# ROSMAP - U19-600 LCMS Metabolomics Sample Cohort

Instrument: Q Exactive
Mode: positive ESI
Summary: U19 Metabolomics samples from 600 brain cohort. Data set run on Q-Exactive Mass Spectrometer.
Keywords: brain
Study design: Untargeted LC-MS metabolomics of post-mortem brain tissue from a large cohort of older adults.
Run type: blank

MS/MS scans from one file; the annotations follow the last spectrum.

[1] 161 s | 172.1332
strong (>30%): 109.102 [C8H13+ (CH5NO2 lost)] 67.055 [C5H7+]
medium (5-30%): 155.107 [C9H15O2+ (NH3 lost)] 110.105 148.977 119.086 [C9H11+ (2 H2O + NH3 lost)] 130.967 100.113 95.086 [C7H11+ (C2H7NO2 lost)] 137.096 [C9H13O+ (H2O + NH3 lost)] 83.086 [C6H11+ (C3H7NO2 lost)] 81.070 [C6H9+ (C3H9NO2 lost)]
weak (<5%): 59.050 111.081 71.050 68.058 91.055 93.070 55.055 85.065 172.133 [C9H18NO2+ (precursor)] 142.146
[2] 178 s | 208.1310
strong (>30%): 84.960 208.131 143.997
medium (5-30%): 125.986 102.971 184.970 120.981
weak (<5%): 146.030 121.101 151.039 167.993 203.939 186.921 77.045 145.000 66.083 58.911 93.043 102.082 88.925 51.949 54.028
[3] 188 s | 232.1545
strong (>30%): 97.065 [C6H9O+] 99.044 [C5H7O2+]
medium (5-30%): 164.930 123.081 [C8H11O+] 95.086 [C7H11+] 101.060 [C5H9O2+] 109.101 [C8H13+] 215.128 [C11H19O4+ (NH3 lost)] 157.086 [C8H13O3+ (C3H9NO lost)] 137.096 [C9H13O+ (C2H9NO3 lost)] 57.034 [C3H5O+] 164.921 59.050 [C3H7O+] 99.081 [C6H11O+] 98.068
weak (<5%): 58.935 67.055 [C5H7+] 162.162 84.120 160.025 50.906
[4] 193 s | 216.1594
strong (>30%): 198.149 [C11H20NO2+ (H2O lost)]
medium (5-30%): 135.117 [C10H15+ (CH7NO3 lost)] 176.972 152.144 [C10H18N+ (CH2O2 + H2O lost)] 153.128 [C10H17O+ (CH5NO2 lost)] 180.138 [C11H18NO+ (2 H2O lost)] 69.071 [C5H9+] 97.065 [C6H9O+] 199.152 80.948 109.102 [C8H13+] 128.951 170.154 [C10H20NO+ (CH2O2 lost)] 155.107 [C9H15O2+ (C2H7NO lost)] 107.086 [C8H11+] 172.133 [C9H18NO2+ (C2H4O lost)] 93.070 [C7H9+] 181.122 [C11H17O2+ (H2O + NH3 lost)] 95.086 [C7H11+] 81.071 [C6H9+] 67.055 [C5H7+] 79.055 [C6H7+]
[5] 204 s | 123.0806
strong (>30%): 79.018 [C5H3O+ (C3H8 lost)] 88.024 123.081 [C8H11O+ (precursor)]
medium (5-30%): 56.966 70.013 100.025
weak (<5%): 84.045 83.061 80.035 81.070 95.050 81.015 96.045 90.020 97.029 118.035 72.010 107.061 82.014 95.086 112.040 91.888
[6] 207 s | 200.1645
strong (>30%): 81.070 [C6H9+] 95.086 [C7H11+] 85.065 [C5H9O+] 147.117 [C11H15+ (2 H2O + NH3 lost)] 128.951 165.127 [C11H17O+ (H2O + NH3 lost)] 67.055 [C5H7+]
medium (5-30%): 71.050 [C4H7O+] 131.974 183.138 [C11H19O2+ (NH3 lost)] 69.071 [C5H9+] 158.961 146.961 135.945 123.117 [C9H15+ (C2H7NO2 lost)] 105.070 [C8H9+ (C3H13NO2 lost)] 119.086 [C9H11+ (C2H11NO2 lost)] 121.101 [C9H13+ (C2H9NO2 lost)] 99.081 [C6H11O+] 91.055 [C7H7+] 159.969 97.065 [C6H9O+]
[7] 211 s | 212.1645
strong (>30%): 81.070 [C6H9+] 149.133 [C11H17+ (CH5NO2 lost)] 93.070 [C7H9+] 67.055 [C5H7+] 107.086 [C8H11+] 159.117 [C12H15+ (2 H2O + NH3 lost)] 83.086 [C6H11+] 135.117 [C10H15+ (C2H7NO2 lost)] 212.165 [C12H22NO2+ (precursor)] 69.071 [C5H9+] 95.086 [C7H11+] 195.138 [C12H19O2+ (NH3 lost)] 166.159 [C11H20N+ (CH2O2 lost)] 88.076 [C4H10NO+]
medium (5-30%): 133.101 [C10H13+ (C2H9NO2 lost)] 121.101 [C9H13+ (C3H9NO2 lost)] 97.065 [C6H9O+] 79.055 [C6H7+] 177.127 [C12H17O+ (H2O + NH3 lost)] 111.081 [C7H11O+] 91.055 [C7H7+] 149.941
[8] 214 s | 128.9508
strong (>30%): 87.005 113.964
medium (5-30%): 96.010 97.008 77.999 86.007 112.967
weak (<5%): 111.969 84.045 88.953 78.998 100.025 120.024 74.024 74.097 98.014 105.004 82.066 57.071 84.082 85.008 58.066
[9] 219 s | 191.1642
strong (>30%): 59.050 [C3H7O+] 128.019
medium (5-30%): 57.071 [C4H9+] 105.963 110.009 100.025 107.960
weak (<5%): 167.977 146.030 168.946 60.053 149.953 150.936 133.065 151.035 133.101 167.963 105.004 151.029 138.992 151.950 171.090
[10] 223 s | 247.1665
strong (>30%): 124.087 [C6H10N3+]
medium (5-30%): 88.076 106.087 228.232 125.090 70.066 [C4H8N+] 102.092 224.927 57.071 [C4H9+]
weak (<5%): 229.235 148.087 59.050 85.102 71.050 247.168 [C12H19N6+ (precursor)] 123.081 97.065 64.978 101.060 165.113 67.957 221.135
[11] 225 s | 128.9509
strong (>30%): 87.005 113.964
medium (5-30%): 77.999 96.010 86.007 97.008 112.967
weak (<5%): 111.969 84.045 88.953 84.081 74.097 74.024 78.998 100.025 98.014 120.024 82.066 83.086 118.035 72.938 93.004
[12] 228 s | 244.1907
strong (>30%): 226.180 [C13H24NO2+ (H2O lost)] 180.175 [C12H22N+ (CH2O2 + H2O lost)]
medium (5-30%): 163.148 [C12H19+ (CH7NO3 lost)] 227.183 208.170 [C13H22NO+ (2 H2O lost)] 81.070 [C6H9+] 83.086 [C6H11+] 95.086 [C7H11+] 107.086 [C8H11+] 181.159 [C12H21O+ (CH5NO2 lost)] 121.101 [C9H13+] 97.102 [C7H13+] 173.133 [C13H17+ (H9NO3 lost)]
weak (<5%): 198.185 [C12H24NO+ (CH2O2 lost)] 181.178 93.070 [C7H9+] 55.055 69.071 67.055 97.065 124.112 138.128
[13] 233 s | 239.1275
strong (>30%): 105.034 [C7H5O+] 163.075 [C10H11O2+ (C3H8O2 lost)] 59.050 [C3H7O+]
medium (5-30%): 123.081 [C8H11O+] 164.079 198.221 81.071 [C6H9+] 106.037 95.086 [C7H11+] 69.071 [C5H9+] 121.101 [C9H13+] 100.112 89.060 [C4H9O2+] 57.034 [C3H5O+]
weak (<5%): 135.117 [C10H15+] 79.055 [C6H7+] 111.117 187.148 223.169 97.102 83.086 67.055
[14] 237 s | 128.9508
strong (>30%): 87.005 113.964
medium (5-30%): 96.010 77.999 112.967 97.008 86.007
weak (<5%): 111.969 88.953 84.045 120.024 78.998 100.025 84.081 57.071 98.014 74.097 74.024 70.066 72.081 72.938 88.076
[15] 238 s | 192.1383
strong (>30%): 119.049 [C8H7O+ (C4H11N lost)] 192.138 [C12H18NO+ (precursor)]
medium (5-30%): 128.019 120.053 100.076 [C5H10NO+ (C7H8 lost)]
weak (<5%): 130.017 109.065 146.030 135.044 72.045 129.020 107.960 110.009 170.973 100.025 91.055 82.014 149.060
[16] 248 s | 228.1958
strong (>30%): 95.086 [C7H11+] 175.148 [C13H19+ (2 H2O + NH3 lost)] 109.102 [C8H13+] 81.070 [C6H9+] 83.086 [C6H11+]
medium (5-30%): 67.055 [C5H7+] 193.159 [C13H21O+ (H2O + NH3 lost)] 97.102 [C7H13+] 133.101 [C10H13+ (C3H13NO2 lost)] 69.071 [C5H9+] 119.086 [C9H11+] 55.055 [C4H7+] 93.070 [C7H9+] 147.117 [C11H15+ (C2H11NO2 lost)] 228.196 [C13H26NO2+ (precursor)] 111.081 [C7H11O+] 176.151 151.148 [C11H19+ (C2H7NO2 lost)] 97.065 [C6H9O+] 137.096 96.089 107.086 [C8H11+]
[17] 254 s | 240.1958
strong (>30%): 95.086 [C7H11+] 81.070 [C6H9+] 121.101 [C9H13+] 109.101 [C8H13+] 83.086 [C6H11+]
medium (5-30%): 159.969 223.169 [C14H23O2+ (NH3 lost)] 67.055 [C5H7+] 69.071 [C5H9+] 100.112 97.102 [C7H13+] 187.148 [C14H19+ (2 H2O + NH3 lost)] 107.086 [C8H11+] 55.055 [C4H7+] 93.070 [C7H9+] 145.101 [C11H13+ (C3H13NO2 lost)] 198.222 123.081 [C8H11O+] 177.164 [C13H21+ (CH5NO2 lost)] 177.980 240.196 [C14H26NO2+ (precursor)] 205.158 [C14H21O+ (H2O + NH3 lost)]
[18] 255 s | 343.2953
strong (>30%): 240.232 [C15H30NO+]
medium (5-30%): 109.065 [C7H9O+] 241.235 90.977 123.081 [C8H11O+] 105.034 [C7H5O+] 163.075 [C10H11O2+] 169.086 [C9H13O3+] 224.110 147.905 294.842 80.948 107.068 319.919 109.101 [C8H13+] 89.060 183.797 91.889
[19] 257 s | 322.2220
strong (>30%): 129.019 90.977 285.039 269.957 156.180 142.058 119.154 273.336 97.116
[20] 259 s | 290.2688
strong (>30%): 290.269 [C16H36NO3+ (precursor)] 242.248 [C15H32NO+ (CH4O2 lost)]
medium (5-30%): 122.081 [C4H12NO3+] 243.251 74.061 [C3H8NO+] 88.076 [C4H10NO+] 56.050 [C3H6N+]
weak (<5%): 58.066 [C3H8N+] 118.087 [C5H12NO2+] 57.071 [C4H9+] 71.086 [C5H11+] 272.258 [C16H34NO2+ (H2O lost)] 86.061 60.045 90.977 85.102 164.930 104.071
[21] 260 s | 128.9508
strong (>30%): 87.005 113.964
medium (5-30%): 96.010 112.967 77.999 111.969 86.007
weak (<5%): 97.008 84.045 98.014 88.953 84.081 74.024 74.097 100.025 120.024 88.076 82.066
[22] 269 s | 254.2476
strong (>30%): 254.248 [C16H32NO+ (precursor)] 212.237 [C14H30N+ (C2H2O lost)] 69.071 [C5H9+]
medium (5-30%): 83.086 [C6H11+] 95.086 [C7H11+] 97.102 [C7H13+] 60.045 [C2H6NO+] 57.071 [C4H9+] 121.101 [C9H13+] 81.071 [C6H9+] 67.055 [C5H7+] 71.086 [C5H11+] 135.117 [C10H15+] 55.055 [C4H7+] 137.096 [C9H13O+] 186.912 213.241 90.977 111.117 [C8H15+] 109.101 [C8H13+] 89.060 133.101 [C10H13+]
[23] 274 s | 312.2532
strong (>30%): 277.216 [C18H29O2+ (H2O + NH3 lost)] 193.159 [C13H21O+] 248.900 141.127 [C9H17O+] 57.071 [C4H9+] 249.222 [C17H29O+ (CH5NO2 lost)]
medium (5-30%): 71.086 [C5H11+] 278.219 81.071 [C6H9+] 93.070 [C7H9+] 137.096 [C9H13O+] 294.243 [C18H32NO2+ (H2O lost)] 95.086 [C7H11+] 133.101 [C10H13+] 67.055 [C5H7+] 123.117 [C9H15+] 109.101 [C8H13+] 121.101 [C9H13+] 69.071 [C5H9+] 230.890 266.911 192.911
[24] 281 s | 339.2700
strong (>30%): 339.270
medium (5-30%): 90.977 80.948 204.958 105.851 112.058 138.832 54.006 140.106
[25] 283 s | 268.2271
strong (>30%): 71.086 [C5H11+] 99.081 [C6H11O+] 251.201 [C16H27O2+ (NH3 lost)] 141.091 [C8H13O2+] 95.086 [C7H11+] 81.070 [C6H9+]
medium (5-30%): 135.117 [C10H15+] 83.086 [C6H11+] 268.227 [C16H30NO2+ (precursor)] 109.102 [C8H13+] 69.071 [C5H9+] 67.055 [C5H7+] 153.127 [C10H17O+] 119.086 [C9H11+] 233.190 [C16H25O+ (H2O + NH3 lost)] 252.204 97.102 [C7H13+] 226.253 57.071 [C4H9+] 133.101 [C10H13+] 121.101 [C9H13+] 55.055 [C4H7+]

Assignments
1 (172.1332): Ion C9H18NO2+, likely [M+NH4]+ of C9H14O2; structure open.
2 (208.1310): Unknown.
3 (232.1545): Ion formula C11H22NO4+; adduct and structure open.
4 (216.1594): Ion C11H22NO3+, likely [M+H]+ of C11H21NO3; structure open.
Candidates for C11H21NO3 [M+H]+, with the chance of each: 11-amino-11-oxoundecanoic acid, NC(=O)CCCCCCCCCC(=O)O (in silico) (0.17); something else (0.83)
5 (123.0806): Ion C8H11O+, likely [M+H]+ of C8H10O; structure open.
6 (200.1645): Ion formula C11H22NO2+; adduct and structure open.
7 (212.1645): Ion formula C12H22NO2+; adduct and structure open.
8 (128.9508): No annotation.
9 (191.1642): Ion C10H23O3+, likely [M+H]+ of C10H22O3; structure open. Class: Organooxygen compounds.
Candidates for C10H22O3 [M+H]+, with the chance of each: 1-(1-butoxypropan-2-yloxy)propan-2-ol, CCCCOCC(C)OCC(C)O (0.27); 2-(2-butoxypropoxy)propan-1-ol, CCCCOC(C)COC(C)CO (0.05); 3-(3-butoxypropoxy)propan-1-ol, CCCCOCCCOCCCO (in silico) (0.03); 1-(2-butoxypropoxy)propan-2-ol, CCCCOC(C)COCC(C)O (0.03); something else (0.62)
10 (247.1665): Ion formula C12H19N6+; adduct and structure open.
11 (128.9509): Unassigned.
12 (244.1907): Ion C13H26NO3+, likely [M+H]+ of C13H25NO3; structure open. Class: Fatty Acyls.
Candidates for C13H25NO3 [M+H]+, with the chance of each: 13-amino-13-oxotridecanoic acid, NC(=O)CCCCCCCCCCCC(=O)O (in silico) (0.21); something else (0.79)
13 (239.1275): Ion C13H19O4+, likely [M+H]+ of C13H18O4; structure open.
Candidates for C13H18O4 [M+H]+, with the chance of each: 2-[2-(2-methoxyethoxy)ethoxy]-1-phenylethanone, COCCOCCOCC(=O)c1ccccc1 (0.14); 1-(2-hydroxypropoxy)propan-2-yl benzoate, CC(O)COCC(C)OC(=O)c1ccccc1 (0.09); something else (0.77)
14 (128.9508): No annotation.
15 (192.1383): Ion formula C12H18NO+; adduct and structure open.
16 (228.1958): Ion formula C13H26NO2+; adduct and structure open. Class: Fatty Acyls.
17 (240.1958): Ion formula C14H26NO2+; adduct and structure open.
18 (343.2953): Ion formula C19H39N2O3+; adduct and structure open. Class: Carboxylic acids and derivatives.
19 (322.2220): Not annotated.
20 (290.2688): Ion formula C16H36NO3+; adduct and structure open. Class: Organonitrogen compounds.
21 (128.9508): Unassigned.
22 (254.2476): Ion C16H32NO+, likely [M+H]+ of C16H31NO; structure open.
Candidates for C16H31NO [M+H]+, with the chance of each: N-[(E)-tetradec-2-enyl]acetamide, CCCCCCCCCCCC=CCNC(C)=O (0.10); something else (0.90)
23 (312.2532): Ion formula C18H34NO3+; adduct and structure open.
24 (339.2700): No confident match or formula.
25 (268.2271): Ion formula C16H30NO2+; adduct and structure open.
